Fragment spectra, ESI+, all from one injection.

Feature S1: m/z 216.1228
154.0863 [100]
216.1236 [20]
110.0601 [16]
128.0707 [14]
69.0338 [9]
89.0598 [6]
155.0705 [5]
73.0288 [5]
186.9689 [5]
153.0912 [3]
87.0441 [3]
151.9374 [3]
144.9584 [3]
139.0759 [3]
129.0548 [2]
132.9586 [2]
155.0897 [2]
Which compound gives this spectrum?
Composition C10H18NO4+; not identified further. Elutes at 1.6 min.
Peak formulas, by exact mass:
  69.0338 = C4H5O+
  73.0288 = C3H5O2+
  89.0598 = C4H9O2+
  110.0601 = C6H8NO+
  128.0707 = C6H10NO2+
  154.0863 = C8H12NO2+
  155.0705 = C8H11O3+
  216.1236 = C10H18NO4+ precursor

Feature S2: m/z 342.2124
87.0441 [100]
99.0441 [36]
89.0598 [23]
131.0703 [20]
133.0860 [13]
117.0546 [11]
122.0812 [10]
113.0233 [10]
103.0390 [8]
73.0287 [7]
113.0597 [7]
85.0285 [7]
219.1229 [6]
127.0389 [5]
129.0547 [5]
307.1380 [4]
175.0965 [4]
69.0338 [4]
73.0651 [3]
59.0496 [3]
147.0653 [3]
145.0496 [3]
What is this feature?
C14H32NO8+; most likely C14H28O8 as [M+NH4]+. No structure assigned. Elutes at 1.6 min.
Peak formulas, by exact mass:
  73.0287 = C3H5O2+
  85.0285 = C4H5O2+
  87.0441 = C4H7O2+
  89.0598 = C4H9O2+
  99.0441 = C5H7O2+
  103.0390 = C4H7O3+
  113.0233 = C5H5O3+
  113.0597 = C6H9O2+
  117.0546 = C5H9O3+
  127.0389 = C6H7O3+
  129.0547 = C6H9O3+
  131.0703 = C6H11O3+
  175.0965 = C8H15O4+
Candidates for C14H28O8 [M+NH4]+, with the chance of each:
  formylmethyl hexaethylene glycol, O=CCOCCOCCOCCOCCOCCOCCO 19%
  O=C(O)CCCOCCOCCOCCOCCOCCO (in silico) 4%
  1,4,7,10,13,16-hexaoxacycloicosane-18,19-diol, OC1COCCOCCOCCOCCOCCOCC1O 4%
  other 73%

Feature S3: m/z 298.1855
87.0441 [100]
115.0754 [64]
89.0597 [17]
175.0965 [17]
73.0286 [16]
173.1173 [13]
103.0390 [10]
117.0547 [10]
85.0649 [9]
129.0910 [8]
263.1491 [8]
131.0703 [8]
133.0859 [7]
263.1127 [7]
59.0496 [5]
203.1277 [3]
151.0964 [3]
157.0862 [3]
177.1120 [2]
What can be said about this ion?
C12H28NO7+; most likely C12H24O7 as [M+NH4]+. No structure assigned. Elutes at 1.6 min.
Peak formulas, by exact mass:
  59.0496 = C3H7O+
  73.0286 = C3H5O2+
  85.0649 = C5H9O+
  87.0441 = C4H7O2+
  89.0597 = C4H9O2+
  103.0390 = C4H7O3+
  115.0754 = C6H11O2+
  117.0547 = C5H9O3+
  129.0910 = C7H13O2+
  131.0703 = C6H11O3+
  173.1173 = C9H17O3+
  263.1491 = C12H23O6+
Candidates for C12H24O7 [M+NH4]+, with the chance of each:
  O=CCOCCOCCOCCOCCOCCO 18%
  1,4,7,10,13,16-hexaoxacyclooctadecan-2-ol, OC1COCCOCCOCCOCCOCCO1 6%
  other 76%

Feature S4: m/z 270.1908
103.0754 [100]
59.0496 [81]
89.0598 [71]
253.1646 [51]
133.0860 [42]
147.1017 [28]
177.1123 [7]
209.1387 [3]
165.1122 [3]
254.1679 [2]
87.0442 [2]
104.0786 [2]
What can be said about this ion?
C11H24O6, seen as [M+NH4]+; assigned to 2,5,8,11,14-Pentaoxahexadecan-16-ol, COCCOCCOCCOCCOCCO. Elutes at 1.7 min.
Peak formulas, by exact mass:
  59.0496 = C3H7O+
  89.0598 = C4H9O2+
  103.0754 = C5H11O2+
  147.1017 = C7H15O3+
  177.1123 = C8H17O4+
  253.1646 = C11H25O6+
Candidates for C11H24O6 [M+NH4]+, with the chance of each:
  2,5,8,11,14-Pentaoxahexadecan-16-ol, COCCOCCOCCOCCOCCO 93%
  other 7%

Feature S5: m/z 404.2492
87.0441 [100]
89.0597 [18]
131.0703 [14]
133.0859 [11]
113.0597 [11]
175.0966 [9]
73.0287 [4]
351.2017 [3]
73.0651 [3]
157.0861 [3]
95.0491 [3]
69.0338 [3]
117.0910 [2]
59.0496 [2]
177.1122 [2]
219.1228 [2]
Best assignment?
Composition C16H38NO10+; not identified further. This ion alone may not settle the call. Elutes at 1.7 min.
Peak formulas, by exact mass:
  73.0287 = C3H5O2+
  87.0441 = C4H7O2+
  89.0597 = C4H9O2+
  113.0597 = C6H9O2+
  131.0703 = C6H11O3+
  175.0966 = C8H15O4+

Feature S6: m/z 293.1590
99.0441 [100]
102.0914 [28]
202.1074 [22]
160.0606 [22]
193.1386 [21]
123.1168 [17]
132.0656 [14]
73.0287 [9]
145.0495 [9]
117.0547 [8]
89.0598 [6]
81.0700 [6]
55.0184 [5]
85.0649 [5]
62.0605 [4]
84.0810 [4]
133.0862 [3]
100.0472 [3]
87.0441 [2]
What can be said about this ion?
C13H25O7+; most likely C13H24O7 as [M+H]+. No structure assigned. Elutes at 1.7 min.
Peak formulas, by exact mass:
  55.0184 = C3H3O+
  73.0287 = C3H5O2+
  81.0700 = C6H9+
  85.0649 = C5H9O+
  89.0598 = C4H9O2+
  99.0441 = C5H7O2+
  117.0547 = C5H9O3+
  123.1168 = C9H15+
  145.0495 = C6H9O4+
Candidates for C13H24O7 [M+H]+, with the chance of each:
  C=CC(=O)OCCOCCOCCOCCOCCO 34%
  other 66%

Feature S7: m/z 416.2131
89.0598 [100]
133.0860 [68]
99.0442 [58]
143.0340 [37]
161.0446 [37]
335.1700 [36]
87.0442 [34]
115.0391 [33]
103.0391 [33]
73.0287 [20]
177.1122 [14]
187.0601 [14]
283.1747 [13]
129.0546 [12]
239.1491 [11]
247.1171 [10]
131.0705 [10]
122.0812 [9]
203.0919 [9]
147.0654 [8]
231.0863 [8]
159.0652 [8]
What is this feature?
C16H34NO11+; most likely C16H30O11 as [M+NH4]+. No structure assigned. Elutes at 1.7 min.
Peak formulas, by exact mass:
  73.0287 = C3H5O2+
  87.0442 = C4H7O2+
  89.0598 = C4H9O2+
  99.0442 = C5H7O2+
  103.0391 = C4H7O3+
  115.0391 = C5H7O3+
  129.0546 = C6H9O3+
  131.0705 = C6H11O3+
  143.0340 = C6H7O4+
  147.0654 = C6H11O4+
  159.0652 = C7H11O4+
  161.0446 = C6H9O5+
  177.1122 = C8H17O4+
  187.0601 = C8H11O5+
  203.0919 = C9H15O5+
  239.1491 = C10H23O6+
  283.1747 = C12H27O7+
  335.1700 = C15H27O8+

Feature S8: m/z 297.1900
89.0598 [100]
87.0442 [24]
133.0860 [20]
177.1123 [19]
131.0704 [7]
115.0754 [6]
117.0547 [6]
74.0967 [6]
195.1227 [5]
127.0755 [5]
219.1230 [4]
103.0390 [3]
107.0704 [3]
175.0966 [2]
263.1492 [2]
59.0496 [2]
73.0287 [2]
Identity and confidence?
C13H29O7+; most likely C13H28O7 as [M+H]+. No structure assigned. Likely class: Organooxygen compounds. Elutes at 1.7 min.
Peak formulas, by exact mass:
  87.0442 = C4H7O2+
  89.0598 = C4H9O2+
  115.0754 = C6H11O2+
  117.0547 = C5H9O3+
  127.0755 = C7H11O2+
  131.0704 = C6H11O3+
  177.1123 = C8H17O4+
  195.1227 = C8H19O5+
  219.1230 = C10H19O5+
Candidates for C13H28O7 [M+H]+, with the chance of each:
  hexaethylene glycol monomethyl ether, COCCOCCOCCOCCOCCOCCO 19%
  CC(CO)OCCOCCOCCOCCOCCO (in silico) 11%
  OCCCOCCOCCOCCOCCOCCO 10%
  CC(O)COCCOCCOCCOCCOCCO 9%
  other 51%

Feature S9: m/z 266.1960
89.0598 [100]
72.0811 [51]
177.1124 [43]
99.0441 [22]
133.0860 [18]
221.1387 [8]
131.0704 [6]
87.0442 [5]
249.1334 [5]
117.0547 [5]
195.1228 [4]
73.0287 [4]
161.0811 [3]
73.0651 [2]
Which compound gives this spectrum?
Best ion formula, uncertain: C12H28NO5+. Elutes at 1.7 min.
Peak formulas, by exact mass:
  72.0811 = C4H10N+
  73.0287 = C3H5O2+
  87.0442 = C4H7O2+
  89.0598 = C4H9O2+
  99.0441 = C5H7O2+
  117.0547 = C5H9O3+
  131.0704 = C6H11O3+
  177.1124 = C8H17O4+
  195.1228 = C8H19O5+
  221.1387 = C10H21O5+

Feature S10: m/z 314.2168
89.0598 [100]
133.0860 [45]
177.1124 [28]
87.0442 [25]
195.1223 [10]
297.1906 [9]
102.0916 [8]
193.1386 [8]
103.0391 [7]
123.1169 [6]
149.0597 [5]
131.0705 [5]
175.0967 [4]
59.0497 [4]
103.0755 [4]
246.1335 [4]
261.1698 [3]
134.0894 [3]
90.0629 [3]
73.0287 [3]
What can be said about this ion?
C13H32NO7+; most likely C13H28O7 as [M+NH4]+. No structure assigned. Elutes at 1.7 min.
Peak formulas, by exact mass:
  59.0497 = C3H7O+
  87.0442 = C4H7O2+
  89.0598 = C4H9O2+
  103.0391 = C4H7O3+
  123.1169 = C9H15+
  131.0705 = C6H11O3+
  149.0597 = C9H9O2+
  195.1223 = C8H19O5+
  297.1906 = C13H29O7+
Candidates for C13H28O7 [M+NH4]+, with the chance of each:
  hexaethylene glycol monomethyl ether, COCCOCCOCCOCCOCCOCCO 30%
  OCCCOCCOCCOCCOCCOCCO 25%
  CC(O)COCCOCCOCCOCCOCCO 7%
  other 38%

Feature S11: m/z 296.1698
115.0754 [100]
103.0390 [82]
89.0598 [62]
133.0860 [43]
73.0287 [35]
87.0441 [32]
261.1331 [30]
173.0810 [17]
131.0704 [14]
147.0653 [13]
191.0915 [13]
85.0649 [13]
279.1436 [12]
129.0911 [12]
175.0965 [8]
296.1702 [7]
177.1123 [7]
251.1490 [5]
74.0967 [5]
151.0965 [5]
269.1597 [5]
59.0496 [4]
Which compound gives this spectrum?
Composition C12H26NO7+; not identified further. Elutes at 1.8 min.
Peak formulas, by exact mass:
  59.0496 = C3H7O+
  73.0287 = C3H5O2+
  85.0649 = C5H9O+
  87.0441 = C4H7O2+
  89.0598 = C4H9O2+
  103.0390 = C4H7O3+
  115.0754 = C6H11O2+
  129.0911 = C7H13O2+
  131.0704 = C6H11O3+
  147.0653 = C6H11O4+
  151.0965 = C6H15O4+
  175.0965 = C8H15O4+
  177.1123 = C8H17O4+
  191.0915 = C8H15O5+
  251.1490 = C11H23O6+
  261.1331 = C12H21O6+
  269.1597 = C11H25O7+
  279.1436 = C12H23O7+
  296.1702 = C12H26NO7+ precursor

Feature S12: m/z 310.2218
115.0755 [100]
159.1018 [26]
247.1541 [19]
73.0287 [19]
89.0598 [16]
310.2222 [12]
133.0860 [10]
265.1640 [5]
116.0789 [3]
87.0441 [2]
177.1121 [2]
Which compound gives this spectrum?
Composition C14H32NO6+; not identified further. This ion alone may not settle the call. Elutes at 1.8 min.
Peak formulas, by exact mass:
  73.0287 = C3H5O2+
  89.0598 = C4H9O2+
  115.0755 = C6H11O2+
  159.1018 = C8H15O3+
  247.1541 = C12H23O5+
  265.1640 = C12H25O6+
  310.2222 = C14H32NO6+ precursor

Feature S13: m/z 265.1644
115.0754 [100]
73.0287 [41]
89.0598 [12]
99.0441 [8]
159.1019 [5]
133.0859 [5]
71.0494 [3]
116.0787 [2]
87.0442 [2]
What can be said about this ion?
Composition C12H25O6+; not identified further. Elutes at 1.8 min.
Peak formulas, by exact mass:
  73.0287 = C3H5O2+
  89.0598 = C4H9O2+
  99.0441 = C5H7O2+
  115.0754 = C6H11O2+
  159.1019 = C8H15O3+

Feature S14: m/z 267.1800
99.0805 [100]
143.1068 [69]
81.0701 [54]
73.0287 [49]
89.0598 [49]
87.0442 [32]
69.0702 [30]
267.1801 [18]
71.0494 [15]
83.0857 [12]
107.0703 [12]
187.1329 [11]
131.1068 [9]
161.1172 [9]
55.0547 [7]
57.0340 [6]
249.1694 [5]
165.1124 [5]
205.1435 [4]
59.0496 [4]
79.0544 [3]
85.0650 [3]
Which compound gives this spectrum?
C12H27O6+; most likely C12H26O6 as [M+H]+. No structure assigned. Elutes at 1.9 min.
Peak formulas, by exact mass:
  55.0547 = C4H7+
  57.0340 = C3H5O+
  69.0702 = C5H9+
  71.0494 = C4H7O+
  73.0287 = C3H5O2+
  81.0701 = C6H9+
  83.0857 = C6H11+
  87.0442 = C4H7O2+
  89.0598 = C4H9O2+
  99.0805 = C6H11O+
  107.0703 = C4H11O3+
  131.1068 = C7H15O2+
  143.1068 = C8H15O2+
  161.1172 = C8H17O3+
  165.1124 = C7H17O4+
  187.1329 = C10H19O3+
  249.1694 = C12H25O5+
  267.1801 = C12H27O6+ precursor
Candidates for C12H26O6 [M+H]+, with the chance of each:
  CCC(CO)(COCCO)COCCOCCO (in silico) 9%
  2-[2,2-bis(2-hydroxyethoxymethyl)butoxy]ethanol, CCC(COCCO)(COCCO)COCCO 3%
  other 88%

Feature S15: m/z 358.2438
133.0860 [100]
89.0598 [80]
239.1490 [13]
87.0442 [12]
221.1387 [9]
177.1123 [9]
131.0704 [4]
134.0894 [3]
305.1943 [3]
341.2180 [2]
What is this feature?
C15H36NO8+; most likely C15H32O8 as [M+NH4]+. No structure assigned. Elutes at 1.9 min.
Peak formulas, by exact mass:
  87.0442 = C4H7O2+
  89.0598 = C4H9O2+
  177.1123 = C8H17O4+
  239.1490 = C10H23O6+
Candidates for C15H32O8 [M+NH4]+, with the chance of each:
  COCCOCCOCCOCCOCCOCCOCCO 30%
  OCCCOCCOCCOCCOCCOCCOCCO 19%
  CC(O)COCCOCCOCCOCCOCCOCCO 17%
  CC(CO)OCCOCCOCCOCCOCCOCCO (in silico) 3%
  other 31%

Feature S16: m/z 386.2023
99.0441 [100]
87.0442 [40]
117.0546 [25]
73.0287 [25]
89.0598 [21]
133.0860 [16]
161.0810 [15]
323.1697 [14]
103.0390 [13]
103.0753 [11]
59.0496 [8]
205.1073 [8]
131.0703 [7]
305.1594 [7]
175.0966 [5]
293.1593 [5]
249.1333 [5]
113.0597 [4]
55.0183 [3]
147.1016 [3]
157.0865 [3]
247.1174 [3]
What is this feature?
C15H32NO10+; most likely C15H28O10 as [M+NH4]+. No structure assigned. Elutes at 1.9 min.
Peak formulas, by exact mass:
  59.0496 = C3H7O+
  73.0287 = C3H5O2+
  87.0442 = C4H7O2+
  89.0598 = C4H9O2+
  99.0441 = C5H7O2+
  103.0390 = C4H7O3+
  103.0753 = C5H11O2+
  117.0546 = C5H9O3+
  131.0703 = C6H11O3+
  161.0810 = C7H13O4+
  175.0966 = C8H15O4+
  205.1073 = C9H17O5+
  249.1333 = C11H21O6+
  293.1593 = C13H25O7+
  305.1594 = C14H25O7+
  323.1697 = C14H27O8+

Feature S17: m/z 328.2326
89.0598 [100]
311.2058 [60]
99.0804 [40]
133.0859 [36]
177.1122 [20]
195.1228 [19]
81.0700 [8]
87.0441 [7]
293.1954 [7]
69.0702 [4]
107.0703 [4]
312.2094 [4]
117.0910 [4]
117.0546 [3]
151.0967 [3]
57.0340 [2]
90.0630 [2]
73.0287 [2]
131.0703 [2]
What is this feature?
C14H34NO7+; most likely C14H30O7 as [M+NH4]+. No structure assigned. Elutes at 1.9 min.
Peak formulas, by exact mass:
  69.0702 = C5H9+
  81.0700 = C6H9+
  87.0441 = C4H7O2+
  89.0598 = C4H9O2+
  99.0804 = C6H11O+
  177.1122 = C8H17O4+
  195.1228 = C8H19O5+
  293.1954 = C14H29O6+
  311.2058 = C14H31O7+
Candidates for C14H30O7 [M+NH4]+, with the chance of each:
  CCC(CO)(CO)COCCOCCOCCOCCO 30%
  CC(O)COC(C)COCCOCCOCCOCCO (in silico) 3%
  CCCOCC(O)COCCOCCOCCOCCO (in silico) 3%
  other 64%

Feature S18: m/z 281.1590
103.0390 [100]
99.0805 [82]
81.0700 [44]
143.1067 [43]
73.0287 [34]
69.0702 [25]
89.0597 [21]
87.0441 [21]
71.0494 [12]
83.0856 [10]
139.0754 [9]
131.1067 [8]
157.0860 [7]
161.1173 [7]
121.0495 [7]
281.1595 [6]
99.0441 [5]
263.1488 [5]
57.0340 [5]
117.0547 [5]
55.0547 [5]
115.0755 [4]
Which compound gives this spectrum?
C12H25O7+; most likely C12H24O7 as [M+H]+. No structure assigned. Elutes at 1.9 min.
Peak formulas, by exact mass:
  55.0547 = C4H7+
  57.0340 = C3H5O+
  69.0702 = C5H9+
  71.0494 = C4H7O+
  73.0287 = C3H5O2+
  81.0700 = C6H9+
  83.0856 = C6H11+
  87.0441 = C4H7O2+
  89.0597 = C4H9O2+
  99.0441 = C5H7O2+
  99.0805 = C6H11O+
  103.0390 = C4H7O3+
  115.0755 = C6H11O2+
  117.0547 = C5H9O3+
  121.0495 = C4H9O4+
  131.1067 = C7H15O2+
  139.0754 = C8H11O2+
  143.1067 = C8H15O2+
  161.1173 = C8H17O3+
  263.1488 = C12H23O6+
  281.1595 = C12H25O7+ precursor

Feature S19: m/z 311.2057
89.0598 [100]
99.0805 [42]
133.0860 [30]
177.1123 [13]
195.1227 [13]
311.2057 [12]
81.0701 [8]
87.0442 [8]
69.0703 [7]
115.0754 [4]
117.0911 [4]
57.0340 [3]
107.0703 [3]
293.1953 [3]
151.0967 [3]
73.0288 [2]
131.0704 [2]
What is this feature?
C14H31O7+; most likely C14H30O7 as [M+H]+. No structure assigned. Elutes at 1.9 min.
Peak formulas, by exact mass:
  69.0703 = C5H9+
  81.0701 = C6H9+
  87.0442 = C4H7O2+
  89.0598 = C4H9O2+
  99.0805 = C6H11O+
  177.1123 = C8H17O4+
  195.1227 = C8H19O5+
  311.2057 = C14H31O7+ precursor
Candidates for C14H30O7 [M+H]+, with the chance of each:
  CCC(CO)(CO)COCCOCCOCCOCCO 49%
  other 51%

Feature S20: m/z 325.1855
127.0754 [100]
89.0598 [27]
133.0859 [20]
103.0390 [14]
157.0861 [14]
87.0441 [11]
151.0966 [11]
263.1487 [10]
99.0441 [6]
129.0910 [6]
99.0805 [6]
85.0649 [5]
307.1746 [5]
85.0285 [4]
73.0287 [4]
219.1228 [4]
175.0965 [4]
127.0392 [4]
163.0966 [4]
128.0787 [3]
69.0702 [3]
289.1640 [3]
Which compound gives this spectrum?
C14H29O8+; most likely C14H28O8 as [M+H]+. No structure assigned. Elutes at 1.9 min.
Peak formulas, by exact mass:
  85.0285 = C4H5O2+
  85.0649 = C5H9O+
  87.0441 = C4H7O2+
  89.0598 = C4H9O2+
  99.0441 = C5H7O2+
  99.0805 = C6H11O+
  103.0390 = C4H7O3+
  127.0754 = C7H11O2+
  129.0910 = C7H13O2+
  151.0966 = C6H15O4+
  157.0861 = C8H13O3+
  263.1487 = C12H23O6+
  307.1746 = C14H27O7+
Candidates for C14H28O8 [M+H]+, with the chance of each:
  formylmethyl hexaethylene glycol, O=CCOCCOCCOCCOCCOCCOCCO 10%
  other 90%

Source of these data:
Source given for the study: environmental samples
Acquired on: Q Exactive
Preparation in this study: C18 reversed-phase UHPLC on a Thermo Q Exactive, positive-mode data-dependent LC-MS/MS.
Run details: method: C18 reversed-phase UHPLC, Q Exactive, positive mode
Title: EMP 500 Metabolomics
